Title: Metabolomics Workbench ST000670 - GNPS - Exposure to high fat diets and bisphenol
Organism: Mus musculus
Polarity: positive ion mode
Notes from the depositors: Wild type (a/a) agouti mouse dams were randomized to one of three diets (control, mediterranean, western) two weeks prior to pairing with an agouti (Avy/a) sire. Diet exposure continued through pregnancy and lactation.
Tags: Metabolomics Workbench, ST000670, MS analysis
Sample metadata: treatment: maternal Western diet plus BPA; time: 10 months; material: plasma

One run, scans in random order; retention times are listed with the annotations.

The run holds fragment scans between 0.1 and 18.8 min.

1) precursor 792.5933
792.592 61 C46H83NO7P+ (precursor)
785.587 100
784.585 3
759.576 16
758.573 15
651.529 4
186.079 2
185.077 6
184.073 51 C5H15NO4P+
Result: ether phosphatidylcholine; PC O-38:6; C46H82NO7P; [M+H]+. Retention time: 6.35 min.

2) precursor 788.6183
784.589 2
782.570 100
758.572 3
647.497 3
187.081 3
186.078 13
185.077 12
184.073 65 C5H15NO4P+
Result: PC 36:1, C44H86NO8P, [M+H]+; phosphatidylcholine by its class-specific fragments. Sum composition; the individual chains are not resolved. Retention time: 6.50 min.

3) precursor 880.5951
880.590 13 C45H87NO13P+ (precursor)
863.569 14 C45H84O13P+ loss of NH3
854.565 23
852.550 12
830.565 12
793.482 2
669.487 4
603.535 100 C39H71O4+
184.073 2
Result: PI 36:2, C45H83O13P, [M+NH4]+; phosphatidylinositol by its class-specific fragments. Sum composition; the individual chains are not resolved. Retention time: 5.88 min.

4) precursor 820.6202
820.619 100 C48H87NO7P+ (precursor)
812.613 1
811.604 1
809.584 1
808.584 3
787.602 1
786.600 1
744.554 9
603.533 32 C39H71O4+
184.072 19 C5H15NO4P+
Result: ether phosphatidylcholine; PC O-40:6; C48H86NO7P; [M+H]+. Sum composition; the individual chains are not resolved. Retention time: 7.11 min.

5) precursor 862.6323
862.632 100 C50H89NO8P+ (precursor)
858.595 36
836.616 5 C48H87NO8P+ loss of C2H2
800.613 4
799.524 7
762.597 1
675.532 7 C38H76O7P+ loss of C12H13NO
653.542 1
184.073 18 C5H15NO4P+
Result: phosphatidylcholine; PC 42:6; C50H88NO8P; [M+H]+. Retention time: 7.28 min.

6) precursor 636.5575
636.559 69 C39H74NO5+ (precursor)
619.530 26 C39H71O5+ loss of NH3
601.521 100 C39H69O4+ loss of H2O + NH3
383.332 6
339.291 74 C21H39O3+
337.275 70 C21H37O3+
263.237 4
Result: Level 3: DG 18:1_18:2 | C39H70O5 | [M+NH4]+. Chain lengths come from the fragments; sn-positions and double-bond positions are open. Retention time: 7.71 min.

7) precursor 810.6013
810.594 100 C46H85NO8P+ (precursor)
808.004 12
524.370 4 C26H55NO7P+
185.167 3
185.065 3
184.959 4
184.863 2
184.073 49 C5H15NO4P+
125.000 4 C2H6O4P+
86.097 2
Result: Fragments are those of a phosphatidylcholine. Mass fits PC 38:4, C46H84NO8P, as [M+H]+. Retention time: 6.93 min.

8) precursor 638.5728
638.571 35 C39H76NO5+ (precursor)
621.546 7 C39H73O5+ loss of NH3
603.536 69 C39H71O4+ loss of H2O + NH3
339.290 100 C21H39O3+
Result: Ion C39H76NO5+, likely [M+NH4]+ of C39H72O5; structure open. (p = 1.00). Retention time: 8.07 min.

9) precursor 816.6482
816.651 100 C46H91NO8P+ (precursor)
808.587 13
758.573 1 C42H81NO8P+ loss of C4H10
749.509 1
667.604 3 C45H79O3+ loss of CH12NO5P
654.639 1
625.517 1 C34H74O7P+ loss of C12H17NO
185.076 1
184.073 18 C5H15NO4P+
Result: PC 38:1, C46H90NO8P, [M+H]+; phosphatidylcholine by its class-specific fragments. Retention time: 8.03 min.

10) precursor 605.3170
605.314 100 C33H51O6P2+ (precursor)
549.253 8
493.191 6
343.087 6
335.178 30 C19H28O3P+
297.126 7
279.115 36 C15H20O3P+
271.206 17 C19H27O+
223.052 13 C11H12O3P+
215.143 6 C15H19O+
Result: Formula C33H50O6P2, ion [M+H]+. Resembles Bis (2,4-di-tert-butylphenyl) pentaerythritol diphosphite (CC(C)(C)c1ccc(OP2OCC3(CO2)COP(Oc2ccc(C(C)(C)C)cc2C(C)(C)C)OC3)c(C(C)(C)C)c1) but not peak for peak; possibly an isomer. Retention time: 7.34 min.

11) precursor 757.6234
757.622 43 C43H86N2O6P+ (precursor)
744.591 100
184.073 52 C5H15NO4P+
Result: Level 3: SM 38:2;O2 | C43H85N2O6P | [M+H]+. Retention time: 6.79 min.

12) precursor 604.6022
604.605 100 C40H78NO2+ (precursor)
586.597 10
492.403 16
478.389 24
475.302 7
391.277 10
282.278 11 C18H36NO+
264.268 63 C18H34N+
251.047 7
250.254 12 C17H32N+
Result: Ion formula C40H78NO2+; adduct and structure open. (p = 0.92). Retention time: 8.53 min.

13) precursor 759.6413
759.635 100 C43H88N2O6P+ (precursor)
746.607 63
741.626 1
185.076 2
184.073 67 C5H15NO4P+
Result: sphingomyelin; SM 38:1;O2; C43H87N2O6P; [M+H]+. Retention time: 7.25 min.

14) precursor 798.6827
798.683 57 C47H92NO8+ (precursor)
780.672 100 C47H90NO7+ loss of H2O
668.594 3
636.630 7 C41H82NO3+ loss of C6H10O5
618.620 45 C41H80NO2+ loss of C6H12O6
600.610 12 C41H78NO+ loss of C6H14O7
391.285 5 C24H39O4+
282.280 3
264.268 29 C18H34N+
250.251 3
Result: Ion C47H92NO8+, likely [M+H]+ of C47H91NO8; structure open. Likely class: Sphingolipids. (p = 1.00). Retention time: 8.20 min.

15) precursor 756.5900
756.587 100 C43H83NO7P+ (precursor)
662.575 22
645.548 10
627.528 7
615.574 10 C41H75O3+ loss of C2H8NO4P
551.504 16 C35H67O4+
420.323 21 C22H47NO4P+
363.291 9 C23H39O3+
339.290 36 C21H39O3+
337.274 44 C21H37O3+
Result: Ion formula C43H83NO7P+; adduct and structure open. (p = 0.96). Retention time: 7.98 min.

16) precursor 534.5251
534.525 100 C35H68NO2+ (precursor)
516.514 8 C35H66NO+ loss of H2O
504.514 2
282.280 10 C18H36NO+
264.269 85 C18H34N+
252.269 7 C17H34N+
Result: Ion formula C35H68NO2+; adduct and structure open. Likely class: Sphingolipids. (p = 1.00). Retention time: 7.16 min.

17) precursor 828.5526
828.553 100 C46H80NNaO8P+ (precursor)
826.597 4
807.573 1
806.570 2
769.479 16 C43H71NaO8P+ loss of C3H9N
645.486 14
623.504 1
184.073 1
146.981 1
Result: Ion C46H80NNaO8P+, likely [M+Na]+ of C46H80NO8P; structure open. Likely class: Glycerophospholipids. (p = 0.90). Retention time: 6.22 min.

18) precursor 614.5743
614.571 14 C37H76NO5+ (precursor)
597.544 2
579.536 100 C37H71O4+ loss of H2O + NH3
529.462 6
341.305 15 C21H41O3+
327.289 17 C20H39O3+
313.273 13 C19H37O3+
Result: Tentative composition C37H76NO5+. Retention time: 8.47 min.

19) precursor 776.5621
776.559 100 C45H79NO7P+ (precursor)
762.599 35
758.547 1
635.539 10
508.281 3 C27H43NO6P+
392.291 18 C20H43NO4P+
385.273 40
307.300 2 C21H39O+
294.315 1
184.073 31 C5H15NO4P+
Result: Ion formula C45H79NO7P+; adduct and structure open. (p = 0.99). Retention time: 7.26 min.

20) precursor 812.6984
812.698 48 C48H94NO8+ (precursor)
810.606 31
801.682 4
794.689 100 C48H92NO7+ loss of H2O
669.622 6 C45H81O3+ loss of C3H13NO5
650.645 7 C42H84NO3+ loss of C6H10O5
632.636 45 C42H82NO2+ loss of C6H12O6
614.624 12 C42H80NO+ loss of C6H14O7
264.269 24 C18H34N+
184.073 6
Result: Ion C48H94NO8+, likely [M+H]+ of C48H93NO8; structure open. (p = 0.99). Retention time: 8.38 min.

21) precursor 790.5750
790.578 100 C46H81NO7P+ (precursor)
788.600 17
788.528 1
649.521 6
601.518 1
550.332 1
502.330 1 C26H49NO6P+
478.332 1
185.078 1
184.073 20 C5H15NO4P+
Result: Level 3: PC O-38:7 | C46H80NO7P | [M+H]+. Only the total of carbons and double bonds is known. Retention time: 6.51 min.

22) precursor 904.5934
904.591 13 C47H87NO13P+ (precursor)
887.565 14 C47H84O13P+ loss of NH3
830.569 3
627.534 100 C41H71O4+
341.305 5 C21H41O3+
Result: Fragments are those of a phosphatidylinositol. Mass fits PI 38:4, C47H83O13P, as [M+NH4]+. Retention time: 5.88 min.

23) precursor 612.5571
612.557 33 C37H74NO5+ (precursor)
595.530 7 C37H71O5+ loss of NH3
577.520 100 C37H69O4+ loss of H2O + NH3
339.290 66 C21H39O3+
313.274 63 C19H37O3+
Result: Fragments are those of a diacylglycerol. Mass fits DG 16:0_18:1, C37H70O5, as [M+NH4]+. Chain lengths come from the fragments; sn-positions and double-bond positions are open. Retention time: 8.01 min.

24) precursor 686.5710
686.573 80 C43H76NO5+ (precursor)
669.546 23 C43H73O5+ loss of NH3
651.536 23 C43H71O4+ loss of H2O + NH3
387.290 11 C25H39O3+
339.290 100 C21H39O3+
313.252 10 C22H33O+
295.242 5 C22H31+
Result: Fragments are those of a diacylglycerol. Mass fits DG 18:1_22:5, C43H72O5, as [M+NH4]+. Retention time: 7.94 min.

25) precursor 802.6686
802.671 100 C46H93NO7P+ (precursor)
776.653 14 C44H91NO7P+ loss of C2H2
776.571 1
661.622 1
579.534 2 C37H71O4+
413.268 1
219.175 1
184.072 25 C5H15NO4P+
124.998 1
Result: Level 3: PC O-38:1 | C46H92NO7P | [M+H]+. Retention time: 8.48 min.

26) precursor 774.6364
774.639 100 C44H89NO7P+ (precursor)
748.622 21 C42H87NO7P+ loss of C2H2
748.589 8
732.591 8 C41H83NO7P+ loss of C3H6
607.567 22 C39H75O4+ loss of C5H14NO3P
591.575 16
184.074 34 C5H15NO4P+
125.000 1
Result: [M+H]+ of PC O-36:1, C44H88NO7P (rule-based lipid annotation). Retention time: 7.85 min.

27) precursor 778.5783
778.579 100 C45H81NO7P+ (precursor)
637.555 10 C43H73O3+ loss of C2H8NO4P
616.501 17
616.175 8
615.498 12
510.300 2 C27H45NO6P+
392.294 16
387.290 39 C25H39O3+
307.302 2
184.073 2 C5H15NO4P+
Result: Ion formula C45H81NO7P+; adduct and structure open. (p = 0.99). Retention time: 7.61 min.
